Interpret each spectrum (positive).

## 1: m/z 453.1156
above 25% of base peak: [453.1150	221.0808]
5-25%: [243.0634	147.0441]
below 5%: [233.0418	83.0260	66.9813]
C22H22NaO9+; most likely C22H22O9 as [M+Na]+. No structure assigned. RT = 240 s.
Assigned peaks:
m/z 147.0441 C9H7O2+
m/z 221.0808 C12H13O4+
m/z 233.0418 C10H10NaO5+
m/z 243.0634 C12H12NaO4+
m/z 453.1150 C22H22NaO9+ (precursor)

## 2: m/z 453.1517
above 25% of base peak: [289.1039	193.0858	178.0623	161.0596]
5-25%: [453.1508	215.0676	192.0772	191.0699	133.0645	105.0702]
C23H26NaO8+; most likely C23H26O8 as [M+Na]+. No structure assigned. RT = 276 s.
Ranked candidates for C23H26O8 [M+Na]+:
COc1cc(C=CCOC(=O)C=Cc2ccc(O)cc2)cc(OC)c1OC(CO)CO (in silico): 14%
something else: 86%
Assigned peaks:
m/z 105.0702 C8H9+
m/z 133.0645 C9H9O+
m/z 161.0596 C10H9O2+
m/z 178.0623 C10H10O3+•
m/z 191.0699 C11H11O3+
m/z 193.0858 C11H13O3+
m/z 215.0676 C11H12NaO3+
m/z 453.1508 C23H26NaO8+ (precursor)

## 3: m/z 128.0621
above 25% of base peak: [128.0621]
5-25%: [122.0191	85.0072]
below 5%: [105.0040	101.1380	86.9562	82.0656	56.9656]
Unknown. RT = 274 s

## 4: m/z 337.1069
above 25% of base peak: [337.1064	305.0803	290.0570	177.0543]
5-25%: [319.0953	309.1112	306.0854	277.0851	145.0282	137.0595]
Composition C20H17O5+; not identified further. RT = 283 s.
Assigned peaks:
m/z 137.0595 C8H9O2+
m/z 145.0282 C9H5O2+
m/z 177.0543 C10H9O3+
m/z 290.0570 C18H10O4+•
m/z 305.0803 C19H13O4+
m/z 337.1064 C20H17O5+ (precursor)

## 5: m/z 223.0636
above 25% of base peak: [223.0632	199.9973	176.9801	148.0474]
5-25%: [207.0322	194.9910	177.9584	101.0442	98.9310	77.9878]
No confident match or formula. RT = 281 s

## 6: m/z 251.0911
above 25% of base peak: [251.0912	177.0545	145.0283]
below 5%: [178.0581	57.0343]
Composition C13H15O5+; not identified further. Likely class: Cinnamic acids and derivatives. RT = 267 s.
Assigned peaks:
m/z 57.0343 C3H5O+
m/z 145.0283 C9H5O2+
m/z 177.0545 C10H9O3+
m/z 251.0912 C13H15O5+ (precursor)

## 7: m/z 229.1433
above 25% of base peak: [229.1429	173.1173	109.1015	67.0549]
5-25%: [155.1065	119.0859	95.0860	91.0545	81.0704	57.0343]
C12H21O4+; most likely C12H20O4 as [M+H]+. No structure assigned. RT = 253 s.
Assigned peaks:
m/z 57.0343 C3H5O+
m/z 67.0549 C5H7+
m/z 81.0704 C6H9+
m/z 91.0545 C7H7+
m/z 95.0860 C7H11+
m/z 109.1015 C8H13+
m/z 119.0859 C9H11+
m/z 155.1065 C9H15O2+
m/z 173.1173 C9H17O3+
m/z 229.1429 C12H21O4+ (precursor)

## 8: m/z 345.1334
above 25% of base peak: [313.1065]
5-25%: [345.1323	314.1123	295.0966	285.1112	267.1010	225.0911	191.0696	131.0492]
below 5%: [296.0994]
Composition C19H21O6+; not identified further. RT = 246 s.
Assigned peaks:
m/z 131.0492 C9H7O+
m/z 191.0696 C11H11O3+
m/z 225.0911 C15H13O2+
m/z 267.1010 C17H15O3+
m/z 295.0966 C18H15O4+
m/z 313.1065 C18H17O5+
m/z 345.1323 C19H21O6+ (precursor)

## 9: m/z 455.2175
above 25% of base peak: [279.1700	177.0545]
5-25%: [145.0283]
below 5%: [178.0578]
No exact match. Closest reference: Diferuloyl putrescine, COc1cc(C=CC(=O)NCCCCNC(=O)C=Cc2ccc(O)c(OC)c2)ccc1O ([M+H]+ 441.2020), shifted by +14.0157 (+CH2). So [M+H]+ of C25H30N2O6. Likely change: one more CH2 (methylated form or homolog). The formula is firmer than the structure. RT = 237 s.
Assigned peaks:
m/z 145.0283 C9H5O2+
m/z 177.0545 C10H9O3+
m/z 279.1700 C15H23N2O3+

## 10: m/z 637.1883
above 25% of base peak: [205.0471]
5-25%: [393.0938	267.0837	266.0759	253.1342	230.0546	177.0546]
C31H34NaO13+; most likely C31H34O13 as [M+Na]+. No structure assigned. RT = 239 s.
Assigned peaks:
m/z 177.0546 C10H9O3+
m/z 205.0471 C9H10NaO4+
m/z 230.0546 C11H11NaO4+•
m/z 267.0837 C11H16NaO6+
m/z 393.0938 C20H18NaO7+

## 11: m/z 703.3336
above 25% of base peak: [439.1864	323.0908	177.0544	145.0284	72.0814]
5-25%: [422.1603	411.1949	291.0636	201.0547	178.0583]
C38H47N4O9+; most likely C38H46N4O9 as [M+H]+. No structure assigned. RT = 249 s.
Assigned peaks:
m/z 72.0814 C4H10N+
m/z 145.0284 C9H5O2+
m/z 177.0544 C10H9O3+
m/z 201.0547 C12H9O3+
m/z 411.1949 C28H27O3+
m/z 422.1603 C24H24NO6+
m/z 439.1864 C24H27N2O6+

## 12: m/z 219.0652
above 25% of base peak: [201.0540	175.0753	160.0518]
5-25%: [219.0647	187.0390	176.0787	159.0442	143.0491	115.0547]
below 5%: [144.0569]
C12H11O4+; most likely C12H10O4 as [M+H]+. No structure assigned. RT = 238 s.
Assigned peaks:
m/z 115.0547 C9H7+
m/z 143.0491 C10H7O+
m/z 159.0442 C10H7O2+
m/z 160.0518 C10H8O2+•
m/z 175.0753 C11H11O2+
m/z 187.0390 C11H7O3+
m/z 201.0540 C12H9O3+
m/z 219.0647 C12H11O4+ (precursor)

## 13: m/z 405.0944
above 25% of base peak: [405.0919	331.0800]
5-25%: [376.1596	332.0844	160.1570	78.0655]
Unassigned. RT = 246 s

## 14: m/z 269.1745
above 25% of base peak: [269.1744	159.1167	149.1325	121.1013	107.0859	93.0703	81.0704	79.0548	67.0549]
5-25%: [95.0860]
Composition C15H25O4+; not identified further. RT = 254 s.
Assigned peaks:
m/z 67.0549 C5H7+
m/z 79.0548 C6H7+
m/z 81.0704 C6H9+
m/z 93.0703 C7H9+
m/z 95.0860 C7H11+
m/z 107.0859 C8H11+
m/z 121.1013 C9H13+
m/z 149.1325 C11H17+
m/z 159.1167 C12H15+
m/z 269.1744 C15H25O4+ (precursor)

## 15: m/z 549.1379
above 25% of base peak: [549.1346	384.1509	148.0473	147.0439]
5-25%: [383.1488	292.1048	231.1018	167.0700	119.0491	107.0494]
Not annotated. RT = 260 s

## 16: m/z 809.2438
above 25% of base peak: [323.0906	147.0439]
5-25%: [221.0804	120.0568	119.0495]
Unknown. RT = 279 s

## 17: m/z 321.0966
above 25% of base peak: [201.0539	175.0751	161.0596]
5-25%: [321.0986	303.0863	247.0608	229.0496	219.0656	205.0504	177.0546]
Composition C16H17O7+; not identified further. RT = 267 s.
Assigned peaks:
m/z 161.0596 C10H9O2+
m/z 175.0751 C11H11O2+
m/z 177.0546 C10H9O3+
m/z 201.0539 C12H9O3+
m/z 205.0504 C11H9O4+
m/z 219.0656 C12H11O4+
m/z 229.0496 C13H9O4+
m/z 247.0608 C13H11O5+
m/z 303.0863 C16H15O6+
m/z 321.0986 C16H17O7+ (precursor)

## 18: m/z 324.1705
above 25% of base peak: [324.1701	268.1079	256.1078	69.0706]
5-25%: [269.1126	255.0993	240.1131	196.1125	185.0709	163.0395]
neoechinulin A, C=CC(C)(C)c1[nH]c2ccccc2c1C=C1NC(=O)C(C)NC1=O; C19H21N3O2, [M+H]+. No standard was run. RT = 258 s.
Ranked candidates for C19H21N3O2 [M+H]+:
neoechinulin A, C=CC(C)(C)c1[nH]c2ccccc2c1C=C1NC(=O)C(C)NC1=O: 90%
something else: 10%
Assigned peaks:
m/z 69.0706 C5H9+ (*C(C)(C)C=C)
m/z 185.0709 C11H9N2O+
m/z 196.1125 C14H14N+
m/z 240.1131 C14H14N3O+
m/z 256.1078 C14H14N3O2+ (*c1[nH]c2ccccc2c1C=C1NC(=O)C(C)NC1=O)
m/z 268.1079 C15H14N3O2+
m/z 324.1701 C19H22N3O2+ (precursor)

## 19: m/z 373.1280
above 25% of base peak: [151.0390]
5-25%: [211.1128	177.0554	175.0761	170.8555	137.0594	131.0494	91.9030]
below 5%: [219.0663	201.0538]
C20H21O7+; most likely C20H20O7 as [M+H]+. No structure assigned. RT = 240 s.
Ranked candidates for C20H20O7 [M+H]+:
COc1cc(CC2C(=O)OCC2C(=O)c2ccc(O)c(OC)c2)ccc1O: 26%
COc1cc(C2OC(=O)C3C(c4ccc(O)c(OC)c4)OCC23)ccc1O: 15%
COc1cc(C2OC(c3ccc(O)c(OC)c3)C3C(=O)OCC23)ccc1O: 5%
7-Oxomatairesinol, COc1cc(CC2COC(=O)C2C(=O)c2ccc(O)c(OC)c2)ccc1O: 5%
something else: 49%
Assigned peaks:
m/z 131.0494 C9H7O+
m/z 137.0594 C8H9O2+
m/z 151.0390 C8H7O3+
m/z 175.0761 C11H11O2+
m/z 177.0554 C10H9O3+
m/z 211.1128 C15H15O+
m/z 219.0663 C12H11O4+

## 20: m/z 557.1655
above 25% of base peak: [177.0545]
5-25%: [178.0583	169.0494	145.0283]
Composition C28H29O12+; not identified further. RT = 285 s.
Assigned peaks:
m/z 145.0283 C9H5O2+
m/z 169.0494 C8H9O4+
m/z 177.0545 C10H9O3+

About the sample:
Instrument: Q Exactive
Method: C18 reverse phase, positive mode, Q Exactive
Run type: blank
Data set: ONR Primary - Stool and Plasma
